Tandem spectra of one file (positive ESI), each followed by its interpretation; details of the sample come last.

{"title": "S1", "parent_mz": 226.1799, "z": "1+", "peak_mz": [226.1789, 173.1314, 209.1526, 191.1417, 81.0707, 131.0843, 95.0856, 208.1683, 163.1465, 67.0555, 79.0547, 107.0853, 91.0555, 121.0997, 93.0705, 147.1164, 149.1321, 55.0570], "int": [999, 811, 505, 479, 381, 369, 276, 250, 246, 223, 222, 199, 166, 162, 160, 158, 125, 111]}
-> The ion is C13H24NO2+. Confidence 1.00. RT = 3.1 min.
Peaks: 79.0547 C6H7+; 93.0705 C7H9+; 95.0856 C7H11+; 107.0853 C8H11+; 131.0843 C10H11+ (C3H13NO2 lost); 147.1164 C11H15+ (C2H9NO2 lost); 149.1321 C11H17+ (C2H7NO2 lost); 173.1314 C13H17+ (2 H2O + NH3 lost); 191.1417 C13H19O+ (H2O + NH3 lost); 208.1683 C13H22NO+ (H2O lost); 209.1526 C13H21O2+ (NH3 lost); 226.1789 precursor

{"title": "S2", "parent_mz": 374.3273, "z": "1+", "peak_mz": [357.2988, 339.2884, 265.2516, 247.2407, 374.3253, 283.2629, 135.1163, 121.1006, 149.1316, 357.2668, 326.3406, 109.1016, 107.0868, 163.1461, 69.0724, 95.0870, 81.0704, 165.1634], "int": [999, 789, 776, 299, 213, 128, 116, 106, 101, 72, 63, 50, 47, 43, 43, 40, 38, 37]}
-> Lipid MG 18:1 (C21H40O4, [M+NH4]+); chains and positions are not fixed. Confidence 0.90. RT = 3.0 min.
Peaks: 109.1016 C8H13+; 121.1006 C9H13+; 135.1163 C10H15+; 149.1316 C11H17+; 247.2407 C18H31+; 265.2516 C18H33O+; 283.2629 C18H35O2+ (C3H9NO2 lost); 339.2884 C21H39O3+ (H2O + NH3 lost); 357.2988 C21H41O4+ (NH3 lost); 374.3253 precursor

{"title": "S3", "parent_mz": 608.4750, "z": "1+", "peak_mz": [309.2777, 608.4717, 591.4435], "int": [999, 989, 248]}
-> C32H66NO9+; most likely C32H62O9 as [M+NH4]+. No structure assigned. Likely class: Fatty Acyls. Confidence 1.00. RT = 3.0 min.
Candidates for C32H62O9 [M+NH4]+, with the chance of each: 0.16 CCCCCCCCC=CCCCCCCCC(=O)OCCOCCOCCOCCOCCOCCOCCO (in silico); 0.84 other
Peaks: 309.2777 C20H37O2+; 591.4435 C32H63O9+ (NH3 lost); 608.4717 precursor

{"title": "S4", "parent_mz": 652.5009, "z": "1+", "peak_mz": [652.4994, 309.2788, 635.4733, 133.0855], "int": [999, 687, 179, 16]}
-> C34H70NO10+; most likely C34H66O10 as [M+NH4]+. No structure assigned. Confidence 0.99. RT = 3.0 min.
Candidates for C34H66O10 [M+NH4]+, with the chance of each: 0.46 CCCCCCCCC=CCCCCCCCC(=O)OCCOCCOCCOCCOCCOCCOCCOCCO; 0.54 other
Peaks: 309.2788 C20H37O2+; 635.4733 C34H67O10+ (NH3 lost); 652.4994 precursor

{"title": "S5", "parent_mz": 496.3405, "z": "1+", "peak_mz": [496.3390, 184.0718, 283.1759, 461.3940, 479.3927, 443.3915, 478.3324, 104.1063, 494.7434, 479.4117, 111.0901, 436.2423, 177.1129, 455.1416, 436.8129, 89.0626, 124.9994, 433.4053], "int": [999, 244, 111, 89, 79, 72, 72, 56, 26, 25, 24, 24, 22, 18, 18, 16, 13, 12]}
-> [M+H]+ of LPC 16:0, C24H50NO7P (rule-based lipid annotation). RT = 3.0 min.
Peaks: 104.1063 C5H14NO+; 124.9994 C2H6O4P+; 184.0718 C5H15NO4P+; 496.3390 precursor

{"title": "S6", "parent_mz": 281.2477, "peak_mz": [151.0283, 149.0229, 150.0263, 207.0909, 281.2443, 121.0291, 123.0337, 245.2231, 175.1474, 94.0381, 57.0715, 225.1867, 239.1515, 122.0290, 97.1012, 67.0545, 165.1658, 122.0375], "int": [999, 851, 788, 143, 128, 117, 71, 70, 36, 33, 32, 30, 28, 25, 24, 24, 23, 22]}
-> Unknown. RT = 3.1 min

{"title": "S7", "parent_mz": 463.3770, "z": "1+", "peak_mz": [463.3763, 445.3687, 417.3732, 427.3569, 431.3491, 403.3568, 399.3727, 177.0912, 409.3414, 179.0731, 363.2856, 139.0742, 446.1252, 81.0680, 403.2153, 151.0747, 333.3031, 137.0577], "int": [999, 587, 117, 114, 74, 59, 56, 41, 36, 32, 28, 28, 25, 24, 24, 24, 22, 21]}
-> C29H51O4+; most likely C29H50O4 as [M+H]+. No structure assigned. Confidence 0.82. RT = 3.5 min.
Candidates for C29H50O4 [M+H]+, with the chance of each: 0.12 CC1=C(C)C(=O)C2(CCC(C)(O)CCCC(C)CCCC(C)CCCC(C)C)OC2(C)C1=O; 0.11 Alpha-Tocospiro A, CC(=O)C1(O)C(C)=C(C)C(=O)C12CCC(C)(CCCC(C)CCCC(C)CCCC(C)C)O2; 0.11 CC1=C(CCC(C)(O)CCCC(C)CCCC(C)CCCC(C)C)C(=O)C2(C)OC2(C)C1=O; 0.05 CC(=O)C12OC(C)(CCCC(C)CCCC(C)CCCC(C)C)CCC1(O)C(=O)C(C)=C2C; 0.03 CC1=C2CCC(C)(CCCC(C)CCCC(C)CCCC(C)C)OC23OC3(C)C(C)(O)C1=O; 0.58 other
Peaks: 139.0742 C8H11O2+; 151.0747 C9H11O2+; 177.0912 C11H13O2+; 403.3568 C27H47O2+ (C2H4O2 lost); 417.3732 C28H49O2+ (CH2O2 lost); 427.3569 C29H47O2+ (2 H2O lost); 431.3491 C28H47O3+ (CH4O lost); 445.3687 C29H49O3+ (H2O lost); 463.3763 precursor

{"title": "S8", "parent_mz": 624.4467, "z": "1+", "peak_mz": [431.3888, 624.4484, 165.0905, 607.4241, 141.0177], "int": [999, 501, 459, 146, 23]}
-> C35H62NO8+; most likely C35H58O8 as [M+NH4]+. No structure assigned. Likely class: Prenol lipids. Confidence 1.00. RT = 3.2 min.
Candidates for C35H58O8 [M+NH4]+, with the chance of each: 0.23 Cc1c(C)c2c(c(C)c1OC1OC(C(=O)O)C(O)C(O)C1O)CCC(C)(CCCC(C)CCCC(C)CCCC(C)C)O2 (in silico); 0.77 other
Peaks: 165.0905 C10H13O2+; 431.3888 C29H51O2+; 624.4484 precursor

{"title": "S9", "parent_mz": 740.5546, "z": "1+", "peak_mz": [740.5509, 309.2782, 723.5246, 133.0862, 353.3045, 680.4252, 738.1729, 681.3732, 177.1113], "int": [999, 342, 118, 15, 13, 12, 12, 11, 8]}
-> C38H78NO12+; most likely C38H74O12 as [M+NH4]+. No structure assigned. Likely class: Fatty Acyls. Confidence 0.97. RT = 2.9 min.
Candidates for C38H74O12 [M+NH4]+, with the chance of each: 0.19 CCCCCCCCC=CCCCCCCCC(=O)OCCOCCOCCOCCOCCOCCOCCOCCOCCOCCO (in silico); 0.81 other
Peaks: 133.0862 C6H13O3+; 309.2782 C20H37O2+; 723.5246 C38H75O12+ (NH3 lost); 740.5509 precursor

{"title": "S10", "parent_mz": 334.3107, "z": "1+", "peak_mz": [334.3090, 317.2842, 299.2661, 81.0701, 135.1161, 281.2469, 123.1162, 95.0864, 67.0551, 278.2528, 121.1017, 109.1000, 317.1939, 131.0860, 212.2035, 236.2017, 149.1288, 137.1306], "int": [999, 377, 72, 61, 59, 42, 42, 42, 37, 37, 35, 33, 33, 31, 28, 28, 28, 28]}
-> The ion is C22H40NO+. Confidence 0.99. RT = 3.3 min.
Peaks: 67.0551 C5H7+; 81.0701 C6H9+; 109.1000 C8H13+; 121.1017 C9H13+; 123.1162 C9H15+; 131.0860 C10H11+; 135.1161 C10H15+; 236.2017 C15H26NO+ (C7H14 lost); 317.2842 C22H37O+ (NH3 lost); 334.3090 precursor

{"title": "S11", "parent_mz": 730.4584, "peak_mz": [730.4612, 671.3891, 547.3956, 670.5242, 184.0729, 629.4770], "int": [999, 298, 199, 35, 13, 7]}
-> No confident match or formula. RT = 3.2 min

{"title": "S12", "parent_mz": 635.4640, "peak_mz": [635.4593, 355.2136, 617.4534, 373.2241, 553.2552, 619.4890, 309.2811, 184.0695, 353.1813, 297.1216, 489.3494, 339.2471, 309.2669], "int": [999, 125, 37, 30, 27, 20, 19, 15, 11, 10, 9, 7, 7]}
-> Unassigned. RT = 3.0 min

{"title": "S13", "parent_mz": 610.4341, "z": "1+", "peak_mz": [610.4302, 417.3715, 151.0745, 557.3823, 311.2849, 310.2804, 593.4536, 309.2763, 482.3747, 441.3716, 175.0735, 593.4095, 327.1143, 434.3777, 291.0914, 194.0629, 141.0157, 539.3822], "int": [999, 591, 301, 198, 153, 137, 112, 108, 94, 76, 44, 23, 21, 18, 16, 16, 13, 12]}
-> C34H60NO8+; most likely C34H56O8 as [M+NH4]+. No structure assigned. Likely class: Prenol lipids. Confidence 0.96. RT = 3.0 min.
Candidates for C34H56O8 [M+NH4]+, with the chance of each: 0.19 Cc1c(OC2OC(C(=O)O)C(O)C(O)C2O)cc2c(c1C)OC(C)(CCCC(C)CCCC(C)CCCC(C)C)CC2 (in silico); 0.81 other
Peaks: 151.0745 C9H11O2+; 309.2763 C20H37O2+; 417.3715 C28H49O2+; 441.3716 C30H49O2+; 482.3747 C32H50O3+•; 557.3823 C34H53O6+ (2 H2O + NH3 lost); 610.4302 precursor

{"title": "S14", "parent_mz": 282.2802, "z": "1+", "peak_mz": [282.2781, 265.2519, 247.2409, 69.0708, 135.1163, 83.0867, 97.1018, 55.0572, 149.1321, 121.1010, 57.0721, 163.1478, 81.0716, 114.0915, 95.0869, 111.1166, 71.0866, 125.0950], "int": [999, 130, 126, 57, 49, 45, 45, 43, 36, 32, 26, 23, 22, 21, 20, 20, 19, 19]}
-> C18H36NO+; most likely C18H35NO as [M+H]+. No structure assigned. Likely class: Fatty Acyls. Confidence 0.90. RT = 2.7 min.
Peaks: 97.1018 C7H13+; 111.1166 C8H15+; 114.0915 C6H12NO+; 121.1010 C9H13+; 125.0950 C8H13O+; 135.1163 C10H15+; 149.1321 C11H17+; 247.2409 C18H31+ (H2O + NH3 lost); 265.2519 C18H33O+ (NH3 lost); 282.2781 precursor

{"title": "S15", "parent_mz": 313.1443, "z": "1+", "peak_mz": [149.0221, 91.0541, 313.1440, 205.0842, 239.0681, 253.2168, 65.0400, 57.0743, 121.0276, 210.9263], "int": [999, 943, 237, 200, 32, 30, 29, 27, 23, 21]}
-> [M+H]+ of C19H20O4: Benzyl butyl phthalate, CCCCOC(=O)c1ccccc1C(=O)OCc1ccccc1, or an isomer much like it. Likely class: Benzene and substituted derivatives. Confidence 0.96. RT = 3.5 min.
Candidates for C19H20O4 [M+H]+, with the chance of each: 0.42 Benzyl butyl phthalate, CCCCOC(=O)c1ccccc1C(=O)OCc1ccccc1; 0.58 other
Peaks: 91.0541 C7H7+; 149.0221 C8H5O3+; 205.0842 C12H13O3+; 313.1440 precursor

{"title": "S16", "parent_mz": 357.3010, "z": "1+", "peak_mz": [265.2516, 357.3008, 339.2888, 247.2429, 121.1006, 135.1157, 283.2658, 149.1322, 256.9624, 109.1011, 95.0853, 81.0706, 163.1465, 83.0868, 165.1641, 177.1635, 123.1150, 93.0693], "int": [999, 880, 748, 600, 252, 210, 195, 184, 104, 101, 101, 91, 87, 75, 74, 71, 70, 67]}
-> [M+H]+ of MG 18:1, C21H40O4; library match, given at the level the spectrum supports. The chain is known only by its carbons and double bonds. Class: monoacylglycerol. RT = 3.0 min.
Peaks: 81.0706 C6H9+; 93.0693 C7H9+; 95.0853 C7H11+; 109.1011 C8H13+; 121.1006 C9H13+; 135.1157 C10H15+; 149.1322 C11H17+; 165.1641 C12H21+; 177.1635 C13H21+; 247.2429 C18H31+; 265.2516 C18H33O+ (C3H8O3 lost); 339.2888 C21H39O3+ (H2O lost); 357.3008 precursor

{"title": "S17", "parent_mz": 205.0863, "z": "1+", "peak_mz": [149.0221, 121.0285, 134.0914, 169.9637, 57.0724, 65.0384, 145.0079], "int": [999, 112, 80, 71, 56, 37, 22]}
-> The ion is C12H13O3+. Confidence 1.00. RT = 3.6 min.
Peaks: 121.0285 C7H5O2+ (C5H8O lost); 149.0221 C8H5O3+ (C4H8 lost)

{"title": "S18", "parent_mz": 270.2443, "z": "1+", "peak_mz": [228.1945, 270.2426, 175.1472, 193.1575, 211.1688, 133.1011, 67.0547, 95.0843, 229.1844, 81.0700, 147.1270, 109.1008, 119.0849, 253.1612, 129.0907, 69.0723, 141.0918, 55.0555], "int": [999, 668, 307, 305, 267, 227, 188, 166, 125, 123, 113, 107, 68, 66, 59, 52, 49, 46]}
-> The ion is C16H32NO2+. Confidence 0.98. RT = 3.4 min.
Peaks: 67.0547 C5H7+; 81.0700 C6H9+; 95.0843 C7H11+; 109.1008 C8H13+; 119.0849 C9H11+; 129.0907 C7H13O2+; 133.1011 C10H13+; 175.1472 C13H19+ (C3H13NO2 lost); 193.1575 C13H21O+ (C3H11NO lost); 211.1688 C13H23O2+ (C3H9N lost); 228.1945 C13H26NO2+ (C3H6 lost); 270.2426 precursor

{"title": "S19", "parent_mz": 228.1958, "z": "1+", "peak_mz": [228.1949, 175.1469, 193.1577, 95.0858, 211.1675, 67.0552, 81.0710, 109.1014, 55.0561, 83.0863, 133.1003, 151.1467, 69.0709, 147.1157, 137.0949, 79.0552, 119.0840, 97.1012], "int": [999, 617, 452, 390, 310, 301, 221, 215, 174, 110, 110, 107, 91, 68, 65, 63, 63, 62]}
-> The ion is C13H26NO2+. Likely class: Fatty Acyls. Confidence 1.00. RT = 3.1 min.
Peaks: 83.0863 C6H11+; 95.0858 C7H11+; 97.1012 C7H13+; 109.1014 C8H13+; 133.1003 C10H13+ (C3H13NO2 lost); 147.1157 C11H15+ (C2H11NO2 lost); 175.1469 C13H19+ (2 H2O + NH3 lost); 193.1577 C13H21O+ (H2O + NH3 lost); 211.1675 C13H23O2+ (NH3 lost); 228.1949 precursor

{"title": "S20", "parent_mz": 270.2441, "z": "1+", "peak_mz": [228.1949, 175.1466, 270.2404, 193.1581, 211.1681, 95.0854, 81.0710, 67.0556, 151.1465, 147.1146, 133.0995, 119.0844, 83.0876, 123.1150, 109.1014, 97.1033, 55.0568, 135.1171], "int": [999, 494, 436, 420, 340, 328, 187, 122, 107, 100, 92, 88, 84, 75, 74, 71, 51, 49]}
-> The ion is C16H32NO2+. Confidence 0.98. RT = 3.0 min.
Peaks: 95.0854 C7H11+; 109.1014 C8H13+; 119.0844 C9H11+; 135.1171 C10H15+; 175.1466 C13H19+ (C3H13NO2 lost); 193.1581 C13H21O+ (C3H11NO lost); 211.1681 C13H23O2+ (C3H9N lost); 228.1949 C13H26NO2+ (C3H6 lost); 270.2404 precursor

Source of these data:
Sample origin: Homo sapiens
Sample: medium: delipidated serum DMEM; treatment: oleic acid; method: QTOF positive mode; time: 24 h; strain: Huh7 Lok cell line; material: cells; genotype: GCKR wild type overexpression; dose: 200 uM
Dataset: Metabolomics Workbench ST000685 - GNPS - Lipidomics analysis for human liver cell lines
